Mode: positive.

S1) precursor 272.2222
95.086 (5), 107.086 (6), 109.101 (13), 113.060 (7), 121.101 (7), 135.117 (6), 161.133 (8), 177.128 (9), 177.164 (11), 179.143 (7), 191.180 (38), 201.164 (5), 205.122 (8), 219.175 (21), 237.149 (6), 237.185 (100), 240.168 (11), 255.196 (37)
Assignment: Ion formula C15H30NO3+; adduct and structure open. Retention time: 1094 s.
Annotated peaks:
95.086 C7H11+ (loss of C8H19NO3)
107.086 C8H11+ (loss of C7H19NO3)
109.101 C8H13+ (loss of C7H17NO3)
113.060 C6H9O2+ (loss of C9H21NO)
121.101 C9H13+ (loss of C6H17NO3)
135.117 C10H15+ (loss of C5H15NO3)
161.133 C12H17+ (loss of C3H13NO3)
177.128 C12H17O+ (loss of C3H13NO2)
177.164 C13H21+ (loss of C2H9NO3)
179.143 C12H19O+ (loss of C3H11NO2)
191.180 C14H23+ (loss of CH7NO3)
201.164 C15H21+ (loss of H9NO3)
219.175 C15H23O+ (loss of 2 H2O + NH3)
237.185 C15H25O2+ (loss of H2O + NH3)
255.196 C15H27O3+ (loss of NH3)

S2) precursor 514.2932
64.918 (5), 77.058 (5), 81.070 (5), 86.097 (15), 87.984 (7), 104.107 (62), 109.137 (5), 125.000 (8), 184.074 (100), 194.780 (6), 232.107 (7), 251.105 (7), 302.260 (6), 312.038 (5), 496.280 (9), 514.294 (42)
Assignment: LPC 18:5, C26H44NO7P, [M+H]+; lysophosphatidylcholine by its class-specific fragments. Double-bond position and branching are not determined. Retention time: 1096 s.
Annotated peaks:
81.070 C6H9+
86.097 C5H12N+
104.107 C5H14NO+
125.000 C2H6O4P+
184.074 C5H15NO4P+
251.105 C10H20O5P+
514.294 C26H45NO7P+ precursor

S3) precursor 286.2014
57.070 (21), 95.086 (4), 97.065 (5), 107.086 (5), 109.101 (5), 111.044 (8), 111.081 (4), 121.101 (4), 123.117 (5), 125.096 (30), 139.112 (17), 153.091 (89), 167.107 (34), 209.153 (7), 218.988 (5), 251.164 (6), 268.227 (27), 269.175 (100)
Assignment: Ion formula C15H28NO4+; adduct and structure open. Retention time: 1096 s.
Annotated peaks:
57.070 C4H9+
97.065 C6H9O+ (loss of C9H19NO3)
107.086 C8H11+ (loss of C7H17NO4)
109.101 C8H13+ (loss of C7H15NO4)
111.044 C6H7O2+ (loss of C9H21NO2)
121.101 C9H13+ (loss of C6H15NO4)
123.117 C9H15+ (loss of C6H13NO4)
125.096 C8H13O+ (loss of C7H15NO3)
139.112 C9H15O+ (loss of C6H13NO3)
153.091 C9H13O2+ (loss of C6H15NO2)
167.107 C10H15O2+ (loss of C5H13NO2)
209.153 C13H21O2+ (loss of C2H7NO2)
251.164 C15H23O3+ (loss of H2O + NH3)
269.175 C15H25O4+ (loss of NH3)

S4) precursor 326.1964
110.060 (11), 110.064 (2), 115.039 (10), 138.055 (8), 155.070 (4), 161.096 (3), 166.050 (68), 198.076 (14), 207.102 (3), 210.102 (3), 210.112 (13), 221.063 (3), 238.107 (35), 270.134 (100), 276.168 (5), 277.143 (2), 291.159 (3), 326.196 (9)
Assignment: Ion formula C17H28NO5+; adduct and structure open. Retention time: 1097 s.
Annotated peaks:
110.060 C6H8NO+
115.039 C5H7O3+
138.055 C7H8NO2+ (loss of C10H20O3)
155.070 C8H11O3+ (loss of C9H17NO2)
166.050 C8H8NO3+ (loss of C9H20O2)
198.076 C9H12NO4+ (loss of C8H16O)
210.112 C11H16NO3+ (loss of C6H12O2)
238.107 C12H16NO4+ (loss of C5H12O)
270.134 C13H20NO5+ (loss of C4H8)
326.196 C17H28NO5+ precursor

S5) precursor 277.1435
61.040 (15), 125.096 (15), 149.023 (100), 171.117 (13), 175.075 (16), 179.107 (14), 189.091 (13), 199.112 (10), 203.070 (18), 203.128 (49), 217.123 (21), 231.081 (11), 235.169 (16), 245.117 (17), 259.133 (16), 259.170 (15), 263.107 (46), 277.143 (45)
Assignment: Ion formula C16H21O4+; adduct and structure open. Retention time: 1099 s.
Annotated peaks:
125.096 C8H13O+ (loss of C8H8O3)
149.023 C8H5O3+ (loss of C8H16O)
171.117 C13H15+ (loss of C3H6O4)
175.075 C11H11O2+ (loss of C5H10O2)
179.107 C11H15O2+ (loss of C5H6O2)
189.091 C12H13O2+ (loss of C4H8O2)
199.112 C14H15O+ (loss of C2H6O3)
203.070 C12H11O3+ (loss of C4H10O)
217.123 C14H17O2+ (loss of C2H4O2)
245.117 C15H17O3+ (loss of CH4O)
259.133 C16H19O3+ (loss of H2O)
277.143 C16H21O4+ precursor

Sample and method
Listed for the study as a whole: Synechococcus, environmental samples
Instrument: Q Exactive HF
Study design: Interlaboratory comparison of LC-MS/MS analysis of marine dissolved organic matter (DOM) and an algae extract. Samples include an algae extract, a marine DOM sample, and mixtures of the two at different ratios, with QC mix and water blanks.
Preparation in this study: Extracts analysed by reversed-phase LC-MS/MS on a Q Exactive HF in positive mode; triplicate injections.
Material: marine dissolved organic matter
Method: positive mode LC-MS/MS, Q Exactive HF
Project: DOM Interlab-LCMS 2021 - Lab24
Keywords: InterLab Study, DOM
